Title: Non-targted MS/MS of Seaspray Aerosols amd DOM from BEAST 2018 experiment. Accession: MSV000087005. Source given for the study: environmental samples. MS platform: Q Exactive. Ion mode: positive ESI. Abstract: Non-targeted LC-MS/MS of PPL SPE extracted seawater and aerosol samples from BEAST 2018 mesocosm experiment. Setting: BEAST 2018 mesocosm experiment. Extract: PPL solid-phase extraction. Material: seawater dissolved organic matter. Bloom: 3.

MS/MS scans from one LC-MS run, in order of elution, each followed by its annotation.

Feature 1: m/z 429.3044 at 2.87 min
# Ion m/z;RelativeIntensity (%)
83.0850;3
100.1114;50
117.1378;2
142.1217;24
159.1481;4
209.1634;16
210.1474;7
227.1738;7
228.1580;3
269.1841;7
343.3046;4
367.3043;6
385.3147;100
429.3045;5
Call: Ion C21H41N4O5+, likely [M+H]+ of C21H40N4O5; structure open. Likely class: Fatty Acyls. (p = 0.95).
Peaks:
  m/z 100.1114 C6H14N+
  m/z 142.1217 C8H16NO+
  m/z 159.1481 C8H19N2O+
  m/z 209.1634 C12H21N2O+
  m/z 210.1474 C12H20NO2+
  m/z 227.1738 C12H23N2O2+
  m/z 269.1841 C14H25N2O3+ loss of C7H16N2O2
  m/z 367.3043 C20H39N4O2+ loss of CH2O3
  m/z 385.3147 C20H41N4O3+ loss of CO2
  m/z 429.3045 C21H41N4O5+ (precursor)

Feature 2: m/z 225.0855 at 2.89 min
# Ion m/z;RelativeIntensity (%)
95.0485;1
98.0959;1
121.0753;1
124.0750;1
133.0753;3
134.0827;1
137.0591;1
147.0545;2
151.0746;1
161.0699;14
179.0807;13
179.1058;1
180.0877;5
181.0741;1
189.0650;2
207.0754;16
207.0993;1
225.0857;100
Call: Ion C10H13N2O4+, likely [M+H]+ of C10H12N2O4; structure open. (p = 0.92).
Peaks:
  m/z 95.0485 C6H7O+ loss of C4H6N2O3
  m/z 121.0753 C7H9N2+ loss of C3H4O4
  m/z 124.0750 C7H10NO+ loss of C3H3NO3
  m/z 133.0753 C8H9N2+ loss of C2H4O4
  m/z 137.0591 C8H9O2+ loss of C2H4N2O2
  m/z 147.0545 C8H7N2O+ loss of C2H6O3
  m/z 151.0746 C9H11O2+ loss of CH2N2O2
  m/z 161.0699 C9H9N2O+ loss of CH2O2 + H2O
  m/z 179.0807 C9H11N2O2+ loss of CH2O2
  m/z 180.0877 C9H12N2O2+•
  m/z 189.0650 C10H9N2O2+ loss of 2 H2O
  m/z 207.0754 C10H11N2O3+ loss of H2O
  m/z 225.0857 C10H13N2O4+ (precursor)

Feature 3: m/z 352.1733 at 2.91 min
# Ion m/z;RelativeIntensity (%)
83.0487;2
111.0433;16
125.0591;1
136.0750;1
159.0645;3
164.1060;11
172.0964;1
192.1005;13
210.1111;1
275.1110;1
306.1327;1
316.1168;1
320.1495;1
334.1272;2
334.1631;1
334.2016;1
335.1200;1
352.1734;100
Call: Best ion formula, uncertain: C18H26NO6+. (p = 0.82).
Peaks:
  m/z 83.0487 C5H7O+
  m/z 111.0433 C6H7O2+
  m/z 125.0591 C7H9O2+
  m/z 136.0750 C8H10NO+
  m/z 159.0645 C7H11O4+ loss of C11H15NO2
  m/z 164.1060 C10H14NO+ loss of C8H12O5
  m/z 172.0964 C8H14NO3+ loss of C10H12O3
  m/z 192.1005 C11H14NO2+ loss of C7H12O4
  m/z 210.1111 C11H16NO3+ loss of C7H10O3
  m/z 334.1631 C18H24NO5+ loss of H2O
  m/z 352.1734 C18H26NO6+ (precursor)

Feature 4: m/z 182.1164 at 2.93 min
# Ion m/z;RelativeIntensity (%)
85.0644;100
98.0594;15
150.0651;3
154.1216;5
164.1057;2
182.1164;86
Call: Ion formula C10H16NO2+; adduct and structure open. (p = 1.00).
Peaks:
  m/z 85.0644 C5H9O+ loss of C5H7NO
  m/z 98.0594 C5H8NO+ loss of C5H8O
  m/z 154.1216 C9H16NO+ loss of CO
  m/z 182.1164 C10H16NO2+ (precursor)

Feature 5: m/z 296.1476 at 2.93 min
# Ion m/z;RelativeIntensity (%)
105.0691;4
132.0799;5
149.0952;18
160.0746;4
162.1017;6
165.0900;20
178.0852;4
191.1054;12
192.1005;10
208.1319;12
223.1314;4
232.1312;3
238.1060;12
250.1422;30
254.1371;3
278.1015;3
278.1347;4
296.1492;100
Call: Unknown.

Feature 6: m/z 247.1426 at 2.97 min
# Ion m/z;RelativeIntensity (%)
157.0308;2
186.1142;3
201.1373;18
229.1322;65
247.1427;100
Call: Ion formula C14H19N2O2+; adduct and structure open. (p = 1.00).
Peaks:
  m/z 201.1373 C13H17N2+ loss of CH2O2
  m/z 229.1322 C14H17N2O+ loss of H2O
  m/z 247.1427 C14H19N2O2+ (precursor)

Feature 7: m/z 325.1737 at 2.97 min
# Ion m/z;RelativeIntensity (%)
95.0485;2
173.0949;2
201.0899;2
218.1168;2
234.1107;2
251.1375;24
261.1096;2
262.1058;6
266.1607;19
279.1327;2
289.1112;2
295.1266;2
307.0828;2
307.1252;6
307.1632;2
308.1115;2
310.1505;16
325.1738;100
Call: Best ion formula, uncertain: C16H25N2O5+. (p = 0.69).
Peaks:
  m/z 95.0485 C6H7O+
  m/z 173.0949 C12H13O+ loss of C4H12N2O4
  m/z 201.0899 C13H13O2+ loss of C3H12N2O3
  m/z 218.1168 C13H16NO2+ loss of C3H9NO3
  m/z 234.1107 C13H16NO3+ loss of C3H9NO2
  m/z 251.1375 C13H19N2O3+ loss of C3H6O2
  m/z 261.1096 C15H17O4+ loss of CH8N2O
  m/z 262.1058 C14H16NO4+ loss of C2H9NO
  m/z 266.1607 C14H22N2O3+•
  m/z 279.1327 C14H19N2O4+ loss of C2H6O
  m/z 295.1266 C14H19N2O5+ loss of C2H6
  m/z 307.1632 C16H23N2O4+ loss of H2O
  m/z 310.1505 C15H22N2O5+•
  m/z 325.1738 C16H25N2O5+ (precursor)

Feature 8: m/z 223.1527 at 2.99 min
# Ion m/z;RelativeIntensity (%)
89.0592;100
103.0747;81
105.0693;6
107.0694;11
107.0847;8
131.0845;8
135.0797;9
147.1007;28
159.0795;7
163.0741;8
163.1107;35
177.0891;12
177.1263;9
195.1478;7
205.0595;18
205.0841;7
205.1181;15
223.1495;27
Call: Ion C10H23O5+, likely [M+H]+ of C10H22O5; structure open. Likely class: Organooxygen compounds. (p = 0.94).
Peaks:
  m/z 89.0592 C4H9O2+ loss of C6H14O3
  m/z 103.0747 C5H11O2+ loss of C5H12O3
  m/z 105.0693 C8H9+ loss of C2H14O5
  m/z 107.0694 C4H11O3+ loss of C6H12O2
  m/z 107.0847 C8H11+ loss of C2H12O5
  m/z 135.0797 C9H11O+ loss of CH12O4
  m/z 147.1007 C7H15O3+ loss of C3H8O2
Ranked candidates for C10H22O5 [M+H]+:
  CC(O)COC(C)COCCOCCO (in silico): 0.16
  2-[2-[2-(2-hydroxyethoxy)ethoxy]propoxy]propan-1-ol, CC(CO)OCC(C)OCCOCCO: 0.08
  CC(CO)OC(C)COCCOCCO (in silico): 0.03
  other: 0.73

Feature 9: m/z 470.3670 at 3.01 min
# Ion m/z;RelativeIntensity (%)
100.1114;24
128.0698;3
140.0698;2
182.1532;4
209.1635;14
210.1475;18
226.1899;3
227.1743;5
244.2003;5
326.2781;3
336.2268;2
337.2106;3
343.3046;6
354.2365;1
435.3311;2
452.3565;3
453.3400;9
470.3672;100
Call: Ion C24H48N5O4+, likely [M+H]+ of C24H47N5O4; structure open. (p = 0.99).
Peaks:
  m/z 100.1114 C6H14N+
  m/z 128.0698 C6H10NO2+
  m/z 140.0698 C7H10NO2+
  m/z 182.1532 C11H20NO+
  m/z 209.1635 C12H21N2O+
  m/z 210.1475 C12H20NO2+
  m/z 226.1899 C12H24N3O+
  m/z 227.1743 C12H23N2O2+
  m/z 244.2003 C12H26N3O2+
  m/z 326.2781 C18H36N3O2+ loss of C6H12N2O2
  m/z 343.3046 C18H39N4O2+ loss of C6H9NO2
  m/z 354.2365 C18H32N3O4+ loss of C6H16N2
  m/z 435.3311 C24H43N4O3+ loss of H2O + NH3
  m/z 452.3565 C24H46N5O3+ loss of H2O
  m/z 453.3400 C24H45N4O4+ loss of NH3
  m/z 470.3672 C24H48N5O4+ (precursor)

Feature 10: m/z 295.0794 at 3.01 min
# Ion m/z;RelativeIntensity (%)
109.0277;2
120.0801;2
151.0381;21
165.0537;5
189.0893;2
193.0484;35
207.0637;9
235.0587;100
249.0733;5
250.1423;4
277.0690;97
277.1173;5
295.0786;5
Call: Ion C14H15O7+, likely [M+H]+ of C14H14O7; structure open. (p = 0.87).
Peaks:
  m/z 151.0381 C8H7O3+ loss of C6H8O4
  m/z 165.0537 C9H9O3+ loss of C5H6O4
  m/z 193.0484 C10H9O4+ loss of C4H6O3
  m/z 207.0637 C11H11O4+ loss of C3H4O3
  m/z 235.0587 C12H11O5+ loss of C2H4O2
  m/z 249.0733 C13H13O5+ loss of CH2O2
  m/z 277.0690 C14H13O6+ loss of H2O
  m/z 295.0786 C14H15O7+ (precursor)

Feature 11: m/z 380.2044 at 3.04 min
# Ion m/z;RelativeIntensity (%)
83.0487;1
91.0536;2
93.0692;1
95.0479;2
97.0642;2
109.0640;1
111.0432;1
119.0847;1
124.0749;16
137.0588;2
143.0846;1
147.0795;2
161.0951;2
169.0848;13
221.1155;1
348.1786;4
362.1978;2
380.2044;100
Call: Ion formula C20H30NO6+; adduct and structure open. (p = 0.91).
Peaks:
  m/z 83.0487 C5H7O+
  m/z 91.0536 C7H7+
  m/z 93.0692 C7H9+
  m/z 95.0479 C6H7O+
  m/z 97.0642 C6H9O+
  m/z 109.0640 C7H9O+
  m/z 111.0432 C6H7O2+
  m/z 119.0847 C9H11+
  m/z 124.0749 C7H10NO+
  m/z 137.0588 C8H9O2+
  m/z 143.0846 C11H11+
  m/z 147.0795 C10H11O+
  m/z 161.0951 C11H13O+
  m/z 169.0848 C9H13O3+
  m/z 221.1155 C13H17O3+ loss of C7H13NO3
  m/z 348.1786 C19H26NO5+ loss of CH4O
  m/z 380.2044 C20H30NO6+ (precursor)

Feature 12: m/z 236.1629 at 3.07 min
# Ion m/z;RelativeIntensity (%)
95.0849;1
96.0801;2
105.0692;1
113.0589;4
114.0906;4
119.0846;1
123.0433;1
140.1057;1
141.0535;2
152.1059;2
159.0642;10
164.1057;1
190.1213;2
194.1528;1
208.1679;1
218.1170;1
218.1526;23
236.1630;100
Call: Ion formula C14H22NO2+; adduct and structure open. (p = 0.99).
Peaks:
  m/z 96.0801 C6H10N+ loss of C8H12O2
  m/z 105.0692 C8H9+ loss of C6H13NO2
  m/z 113.0589 C6H9O2+ loss of C8H13N
  m/z 114.0906 C6H12NO+ loss of C8H10O
  m/z 119.0846 C9H11+ loss of C5H11NO2
  m/z 123.0433 C7H7O2+ loss of C7H15N
  m/z 140.1057 C8H14NO+ loss of C6H8O
  m/z 152.1059 C9H14NO+ loss of C5H8O
  m/z 164.1057 C10H14NO+ loss of C4H8O
  m/z 190.1213 C12H16NO+ loss of C2H6O
  m/z 194.1528 C12H20NO+ loss of C2H2O
  m/z 218.1526 C14H20NO+ loss of H2O
  m/z 236.1630 C14H22NO2+ (precursor)

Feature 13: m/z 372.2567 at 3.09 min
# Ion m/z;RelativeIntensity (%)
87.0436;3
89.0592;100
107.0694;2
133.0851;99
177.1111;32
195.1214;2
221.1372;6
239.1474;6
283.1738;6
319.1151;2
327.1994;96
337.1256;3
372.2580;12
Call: Ion C16H38NO8+, likely [M+NH4]+ of C16H34O8; structure open. Likely class: Organooxygen compounds. (p = 0.96).
Peaks:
  m/z 89.0592 C4H9O2+
  m/z 133.0851 C6H13O3+
  m/z 177.1111 C8H17O4+ loss of C8H21NO4
  m/z 239.1474 C10H23O6+ loss of C6H15NO2
  m/z 283.1738 C12H27O7+ loss of C4H11NO
  m/z 327.1994 C14H31O8+ loss of C2H7N
  m/z 372.2580 C16H38NO8+ (precursor)
Ranked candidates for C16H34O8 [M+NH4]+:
  CCOCCOCCOCCOCCOCCOCCOCCO: 0.20
  other: 0.80

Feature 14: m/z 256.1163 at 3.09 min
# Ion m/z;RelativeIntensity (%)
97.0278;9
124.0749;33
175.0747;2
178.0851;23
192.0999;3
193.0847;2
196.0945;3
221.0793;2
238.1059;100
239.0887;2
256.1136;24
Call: Ion C12H18NO5+, likely [M+H]+ of C12H17NO5; structure open. (p = 0.74).
Peaks:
  m/z 97.0278 C5H5O2+ loss of C7H13NO3
  m/z 124.0749 C7H10NO+ loss of C5H8O4
  m/z 178.0851 C10H12NO2+ loss of C2H6O3
  m/z 238.1059 C12H16NO4+ loss of H2O
  m/z 256.1136 C12H18NO5+ (precursor)
Ranked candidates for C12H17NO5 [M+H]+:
  Rubrobramide, CC(C)CC12NC(=O)C3(O)C(=O)CC(C)(OC13)O2: 0.23
  CCC(C)C12NC(=O)C3(O)C(=O)CC(C)(OC31)O2: 0.04
  COC(=O)CCC1C(=O)NC2(C)OC(=O)CC12C: 0.04
  other: 0.69

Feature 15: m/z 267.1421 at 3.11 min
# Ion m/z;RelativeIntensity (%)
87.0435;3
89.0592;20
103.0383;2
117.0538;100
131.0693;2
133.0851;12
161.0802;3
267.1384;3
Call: Ion formula C11H23O7+; adduct and structure open. (p = 1.00).
Peaks:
  m/z 89.0592 C4H9O2+ loss of C7H14O5
  m/z 117.0538 C5H9O3+ loss of C6H14O4
  m/z 133.0851 C6H13O3+ loss of C5H10O4

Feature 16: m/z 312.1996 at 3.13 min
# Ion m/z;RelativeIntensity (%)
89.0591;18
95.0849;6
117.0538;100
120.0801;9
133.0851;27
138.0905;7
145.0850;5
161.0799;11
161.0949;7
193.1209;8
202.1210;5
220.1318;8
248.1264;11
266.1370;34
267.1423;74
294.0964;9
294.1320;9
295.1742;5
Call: Ion C13H30NO7+, likely [M+NH4]+ of C13H26O7; structure open. (p = 0.97).
Peaks:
  m/z 89.0591 C4H9O2+
  m/z 95.0849 C7H11+
  m/z 117.0538 C5H9O3+ loss of C8H21NO4
  m/z 133.0851 C6H13O3+ loss of C7H17NO4
  m/z 145.0850 C7H13O3+ loss of C6H17NO4
  m/z 161.0799 C7H13O4+ loss of C6H17NO3
  m/z 161.0949 C11H13O+ loss of C2H17NO6
  m/z 193.1209 C12H17O2+ loss of CH13NO5
  m/z 267.1423 C11H23O7+ loss of C2H7N
  m/z 295.1742 C13H27O7+ loss of NH3
Ranked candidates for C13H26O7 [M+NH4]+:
  CCOCCOCCOCCOCCOCC(=O)OC: 0.11
  other: 0.89

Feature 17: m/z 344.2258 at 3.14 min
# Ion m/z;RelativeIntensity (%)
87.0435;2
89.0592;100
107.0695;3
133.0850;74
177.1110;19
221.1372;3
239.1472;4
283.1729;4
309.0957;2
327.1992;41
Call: heptaethylene glycol, OCCOCCOCCOCCOCCOCCOCCO; C14H30O8, [M+NH4]+. No standard was run. (p = 0.96).
Peaks:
  m/z 89.0592 C4H9O2+ from *CCOCCO
  m/z 133.0850 C6H13O3+ from *CCOCCOCCO
  m/z 177.1110 C8H17O4+ from *CCOCCOCCOCCO
  m/z 327.1992 C14H31O8+ loss of NH3
Ranked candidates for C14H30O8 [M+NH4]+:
  heptaethylene glycol, OCCOCCOCCOCCOCCOCCOCCO: 0.96
  other: 0.04

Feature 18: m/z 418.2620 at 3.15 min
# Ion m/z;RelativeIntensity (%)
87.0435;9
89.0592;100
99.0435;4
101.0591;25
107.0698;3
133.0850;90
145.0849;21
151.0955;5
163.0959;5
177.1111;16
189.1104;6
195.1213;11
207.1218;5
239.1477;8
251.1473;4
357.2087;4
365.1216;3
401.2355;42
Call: Ion C17H40NO10+, likely [M+NH4]+ of C17H36O10; structure open. Likely class: Glycerolipids. (p = 1.00).
Peaks:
  m/z 87.0435 C4H7O2+
  m/z 89.0592 C4H9O2+
  m/z 99.0435 C5H7O2+
  m/z 101.0591 C5H9O2+
  m/z 133.0850 C6H13O3+
  m/z 145.0849 C7H13O3+
  m/z 151.0955 C6H15O4+
  m/z 163.0959 C7H15O4+
  m/z 177.1111 C8H17O4+
  m/z 189.1104 C9H17O4+
  m/z 195.1213 C8H19O5+
  m/z 207.1218 C9H19O5+
  m/z 239.1477 C10H23O6+ loss of C7H17NO4
  m/z 401.2355 C17H37O10+ loss of NH3
Ranked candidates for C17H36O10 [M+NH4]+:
  OCCOCCOCCOCCOCCOCC(O)COCCOCCO (in silico): 0.08
  OCCOCCOCCOCCOCC(O)COCCOCCOCCO (in silico): 0.07
  other: 0.85

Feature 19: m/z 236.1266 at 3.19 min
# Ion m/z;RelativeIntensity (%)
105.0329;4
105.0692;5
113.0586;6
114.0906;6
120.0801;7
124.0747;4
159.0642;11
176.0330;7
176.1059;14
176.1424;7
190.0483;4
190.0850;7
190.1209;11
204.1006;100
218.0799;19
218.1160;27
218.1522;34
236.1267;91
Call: Ion formula C13H18NO3+; adduct and structure open. (p = 0.99).
Peaks:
  m/z 105.0329 C7H5O+ loss of C6H13NO2
  m/z 105.0692 C8H9+ loss of C5H9NO3
  m/z 113.0586 C6H9O2+ loss of C7H9NO
  m/z 114.0906 C6H12NO+ loss of C7H6O2
  m/z 120.0801 C8H10N+ loss of C5H8O3
  m/z 124.0747 C7H10NO+ loss of C6H8O2
  m/z 176.1059 C11H14NO+ loss of C2H4O2
  m/z 190.0850 C11H12NO2+ loss of C2H6O
  m/z 190.1209 C12H16NO+ loss of CH2O2
  m/z 204.1006 C12H14NO2+ loss of CH4O
  m/z 218.1160 C13H16NO2+ loss of H2O
  m/z 236.1267 C13H18NO3+ (precursor)

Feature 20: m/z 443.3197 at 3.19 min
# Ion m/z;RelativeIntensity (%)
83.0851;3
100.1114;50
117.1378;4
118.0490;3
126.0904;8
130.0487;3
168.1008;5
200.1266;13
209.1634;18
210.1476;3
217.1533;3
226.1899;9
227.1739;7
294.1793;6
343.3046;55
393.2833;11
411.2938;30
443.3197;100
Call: Ion C22H43N4O5+, likely [M+H]+ of C22H42N4O5; structure open. Likely class: Carboxylic acids and derivatives. (p = 0.97).
Peaks:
  m/z 83.0851 C6H11+
  m/z 100.1114 C6H14N+
  m/z 117.1378 C6H17N2+
  m/z 118.0490 C4H8NO3+
  m/z 126.0904 C7H12NO+
  m/z 130.0487 C5H8NO3+
  m/z 168.1008 C9H14NO2+
  m/z 200.1266 C10H18NO3+
  m/z 209.1634 C12H21N2O+
  m/z 210.1476 C12H20NO2+
  m/z 217.1533 C10H21N2O3+
  m/z 226.1899 C12H24N3O+
  m/z 227.1739 C12H23N2O2+
  m/z 343.3046 C18H39N4O2+ loss of C4H4O3
  m/z 393.2833 C21H37N4O3+ loss of CH6O2
  m/z 411.2938 C21H39N4O4+ loss of CH4O
  m/z 443.3197 C22H43N4O5+ (precursor)
Ranked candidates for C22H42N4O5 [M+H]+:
  COC(=O)CC(=O)NCCCCCCNC(=O)CCCCC(=O)NCCCCCCN (in silico): 0.16
  other: 0.84
